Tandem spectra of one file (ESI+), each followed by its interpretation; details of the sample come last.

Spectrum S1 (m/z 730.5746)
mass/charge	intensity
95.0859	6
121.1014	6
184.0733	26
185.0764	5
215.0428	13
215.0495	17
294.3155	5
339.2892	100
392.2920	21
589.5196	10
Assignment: Ion formula C41H81NO7P+; adduct and structure open. Likely class: Glycerophospholipids. Observed at 23.4 min.
Peak formulas, by exact mass: 95.0859 C7H11+ | 121.1014 C9H13+ | 184.0733 C5H15NO4P+ | 294.3155 C20H40N+ | 339.2892 C21H39O3+ | 392.2920 C20H43NO4P+ | 589.5196 C38H69O4+

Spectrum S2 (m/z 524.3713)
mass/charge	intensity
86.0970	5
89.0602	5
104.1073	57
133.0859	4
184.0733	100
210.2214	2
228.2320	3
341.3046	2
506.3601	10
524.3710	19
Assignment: Level 3: LPC 18:0 | C26H54NO7P | [M+H]+. Observed at 23.7 min.
Peak formulas, by exact mass: 86.0970 C5H12N+ | 104.1073 C5H14NO+ | 184.0733 C5H15NO4P+ | 506.3601 C26H53NO6P+ | 524.3710 precursor

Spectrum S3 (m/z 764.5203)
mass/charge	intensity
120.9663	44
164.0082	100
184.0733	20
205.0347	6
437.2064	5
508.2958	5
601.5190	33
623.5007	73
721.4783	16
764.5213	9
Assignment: Ion formula C41H76NNaO8P+; adduct and structure open. Observed at 23.7 min.
Peak formulas, by exact mass: 164.0082 C2H8NNaO4P+ | 437.2064 C21H35NaO6P+ | 623.5007 C39H68NaO4+ | 721.4783 C39H71NaO8P+ | 764.5213 precursor

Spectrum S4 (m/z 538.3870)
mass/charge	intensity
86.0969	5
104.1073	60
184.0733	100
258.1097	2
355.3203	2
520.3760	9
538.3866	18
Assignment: LPC 19:0, C27H56NO7P, [M+H]+; lysophosphatidylcholine by its class-specific fragments. Observed at 23.3 min.
Peak formulas, by exact mass: 86.0969 C5H12N+ | 104.1073 C5H14NO+ | 184.0733 C5H15NO4P+ | 520.3760 C27H55NO6P+ | 538.3866 precursor

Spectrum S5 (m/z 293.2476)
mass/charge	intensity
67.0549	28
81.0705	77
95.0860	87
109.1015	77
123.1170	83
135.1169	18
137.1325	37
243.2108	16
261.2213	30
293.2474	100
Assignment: Ion C19H33O2+, likely [M+H]+ of C19H32O2; structure open. Observed at 23.6 min.
Peak formulas, by exact mass: 67.0549 C5H7+ | 81.0705 C6H9+ | 95.0860 C7H11+ | 109.1015 C8H13+ | 123.1170 C9H15+ | 135.1169 C10H15+ | 137.1325 C10H17+ | 243.2108 C18H27+ | 261.2213 C18H29O+ | 293.2474 precursor

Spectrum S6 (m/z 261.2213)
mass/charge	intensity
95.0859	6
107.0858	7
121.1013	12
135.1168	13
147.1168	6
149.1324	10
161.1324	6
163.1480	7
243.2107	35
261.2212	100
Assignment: Ion formula C18H29O+; adduct and structure open. Observed at 23.3 min.
Peak formulas, by exact mass: 95.0859 C7H11+ | 107.0858 C8H11+ | 121.1013 C9H13+ | 135.1168 C10H15+ | 147.1168 C11H15+ | 149.1324 C11H17+ | 161.1324 C12H17+ | 163.1480 C12H19+ | 243.2107 C18H27+ | 261.2212 precursor

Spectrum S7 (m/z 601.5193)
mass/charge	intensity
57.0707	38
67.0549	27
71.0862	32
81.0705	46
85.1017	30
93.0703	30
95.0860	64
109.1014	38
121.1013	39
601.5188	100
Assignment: Ion formula C39H69O4+; adduct and structure open. Likely class: Glycerolipids. Observed at 23.3 min.
Peak formulas, by exact mass: 57.0707 C4H9+ | 67.0549 C5H7+ | 71.0862 C5H11+ | 81.0705 C6H9+ | 85.1017 C6H13+ | 93.0703 C7H9+ | 95.0860 C7H11+ | 109.1014 C8H13+ | 121.1013 C9H13+ | 601.5188 precursor

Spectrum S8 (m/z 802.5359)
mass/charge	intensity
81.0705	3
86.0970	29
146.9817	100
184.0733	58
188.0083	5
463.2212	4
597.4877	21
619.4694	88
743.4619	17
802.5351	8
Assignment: Ion C44H78NNaO8P+, likely [M+Na]+ of C44H78NO8P; structure open. Likely class: Glycerophospholipids. Observed at 23.5 min.
Peak formulas, by exact mass: 86.0970 C5H12N+ | 146.9817 C2H5NaO4P+ | 188.0083 C4H8NNaO4P+ | 743.4619 C41H69NaO8P+ | 802.5351 precursor

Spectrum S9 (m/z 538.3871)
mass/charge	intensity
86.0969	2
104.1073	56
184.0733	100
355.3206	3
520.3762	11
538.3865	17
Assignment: lysophosphatidylcholine; LPC 19:0; C27H56NO7P; [M+H]+. The spectrum gives chain length, not branching or attachment site. Observed at 23.4 min.
Peak formulas, by exact mass: 104.1073 C5H14NO+ | 184.0733 C5H15NO4P+ | 520.3762 C27H55NO6P+ | 538.3865 precursor

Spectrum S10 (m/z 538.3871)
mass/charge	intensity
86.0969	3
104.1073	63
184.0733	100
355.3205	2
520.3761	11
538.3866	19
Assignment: Fragments are those of a lysophosphatidylcholine. Mass fits LPC 19:0, C27H56NO7P, as [M+H]+. Observed at 23.5 min.
Peak formulas, by exact mass: 104.1073 C5H14NO+ | 184.0733 C5H15NO4P+ | 520.3761 C27H55NO6P+ | 538.3866 precursor

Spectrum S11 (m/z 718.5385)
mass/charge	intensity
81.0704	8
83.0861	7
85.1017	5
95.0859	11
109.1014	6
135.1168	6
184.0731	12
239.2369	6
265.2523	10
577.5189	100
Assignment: Ion formula C39H77NO8P+; adduct and structure open. Likely class: Glycerophospholipids. Observed at 23.6 min.
Peak formulas, by exact mass: 81.0704 C6H9+ | 83.0861 C6H11+ | 85.1017 C6H13+ | 95.0859 C7H11+ | 109.1014 C8H13+ | 135.1168 C10H15+ | 184.0731 C5H15NO4P+ | 239.2369 C16H31O+ | 265.2523 C18H33O+ | 577.5189 C37H69O4+

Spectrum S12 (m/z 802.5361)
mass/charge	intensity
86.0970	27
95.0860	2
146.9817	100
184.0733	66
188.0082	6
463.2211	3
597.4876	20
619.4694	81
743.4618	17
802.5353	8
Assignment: Ion C44H78NNaO8P+, likely [M+Na]+ of C44H78NO8P; structure open. Likely class: Glycerophospholipids. Observed at 23.3 min.
Peak formulas, by exact mass: 86.0970 C5H12N+ | 146.9817 C2H5NaO4P+ | 188.0082 C4H8NNaO4P+ | 743.4618 C41H69NaO8P+ | 802.5353 precursor

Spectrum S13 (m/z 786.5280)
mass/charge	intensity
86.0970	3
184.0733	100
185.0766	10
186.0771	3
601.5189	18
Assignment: Ion C42H77NO10P+, likely [M+H]+ of C42H76NO10P; structure open. Likely class: Glycerophospholipids. Observed at 23.5 min.
Peak formulas, by exact mass: 184.0733 C5H15NO4P+ | 601.5189 C39H69O4+

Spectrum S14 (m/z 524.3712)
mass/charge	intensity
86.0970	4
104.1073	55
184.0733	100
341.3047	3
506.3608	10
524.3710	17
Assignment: Level 3: LPC 18:0 | C26H54NO7P | [M+H]+. Observed at 23.4 min.
Peak formulas, by exact mass: 86.0970 C5H12N+ | 104.1073 C5H14NO+ | 184.0733 C5H15NO4P+ | 506.3608 C26H53NO6P+ | 524.3710 precursor

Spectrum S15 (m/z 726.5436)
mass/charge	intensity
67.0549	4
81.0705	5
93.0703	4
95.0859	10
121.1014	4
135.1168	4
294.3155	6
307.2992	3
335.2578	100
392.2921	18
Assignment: Ion formula C41H77NO7P+; adduct and structure open. Likely class: Glycerophospholipids. Observed at 23.4 min.
Peak formulas, by exact mass: 67.0549 C5H7+ | 81.0705 C6H9+ | 93.0703 C7H9+ | 95.0859 C7H11+ | 121.1014 C9H13+ | 294.3155 C20H40N+ | 335.2578 C21H35O3+ | 392.2921 C20H43NO4P+

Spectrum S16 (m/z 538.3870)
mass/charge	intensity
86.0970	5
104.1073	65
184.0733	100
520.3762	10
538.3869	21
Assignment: Fragments are those of a lysophosphatidylcholine. Mass fits LPC 19:0, C27H56NO7P, as [M+H]+. Observed at 23.7 min.
Peak formulas, by exact mass: 86.0970 C5H12N+ | 104.1073 C5H14NO+ | 184.0733 C5H15NO4P+ | 520.3762 C27H55NO6P+ | 538.3869 precursor

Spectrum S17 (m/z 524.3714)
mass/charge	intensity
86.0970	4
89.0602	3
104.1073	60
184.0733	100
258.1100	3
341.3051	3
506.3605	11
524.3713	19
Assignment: LPC 18:0, C26H54NO7P, [M+H]+; lysophosphatidylcholine by its class-specific fragments. The spectrum gives chain length, not branching or attachment site. Observed at 23.5 min.
Peak formulas, by exact mass: 86.0970 C5H12N+ | 104.1073 C5H14NO+ | 184.0733 C5H15NO4P+ | 506.3605 C26H53NO6P+ | 524.3713 precursor

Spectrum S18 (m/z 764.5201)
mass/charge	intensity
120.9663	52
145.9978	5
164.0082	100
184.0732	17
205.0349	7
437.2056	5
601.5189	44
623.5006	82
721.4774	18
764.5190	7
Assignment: Ion formula C41H76NNaO8P+; adduct and structure open. Likely class: Glycerophospholipids. Observed at 23.4 min.
Peak formulas, by exact mass: 145.9978 C2H6NNaO3P+ | 164.0082 C2H8NNaO4P+ | 437.2056 C21H35NaO6P+ | 623.5006 C39H68NaO4+ | 721.4774 C39H71NaO8P+ | 764.5190 precursor

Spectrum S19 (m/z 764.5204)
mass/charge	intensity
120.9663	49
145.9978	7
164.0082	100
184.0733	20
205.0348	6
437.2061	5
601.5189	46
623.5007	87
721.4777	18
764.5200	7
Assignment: Ion formula C41H76NNaO8P+; adduct and structure open. Likely class: Glycerophospholipids. Observed at 23.5 min.
Peak formulas, by exact mass: 145.9978 C2H6NNaO3P+ | 164.0082 C2H8NNaO4P+ | 437.2061 C21H35NaO6P+ | 623.5007 C39H68NaO4+ | 721.4777 C39H71NaO8P+ | 764.5200 precursor

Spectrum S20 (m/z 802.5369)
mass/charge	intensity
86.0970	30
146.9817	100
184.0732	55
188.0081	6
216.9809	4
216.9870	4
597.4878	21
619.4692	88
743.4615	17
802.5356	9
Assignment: Ion C44H78NNaO8P+, likely [M+Na]+ of C44H78NO8P; structure open. Likely class: Glycerophospholipids. Observed at 23.6 min.
Peak formulas, by exact mass: 86.0970 C5H12N+ | 146.9817 C2H5NaO4P+ | 188.0081 C4H8NNaO4P+ | 216.9870 C5H7NaO6P+ | 743.4615 C41H69NaO8P+ | 802.5356 precursor

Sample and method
Sample origin: Euploea core
MS platform: Q Exactive
Study design: Untargeted metabolomics of a gut segment (midgut, MG1) from the butterfly Euploea core.
Study: Euploeacore ECMG1gutsegment untargeted mzxml
Keywords: euploea core
MassIVE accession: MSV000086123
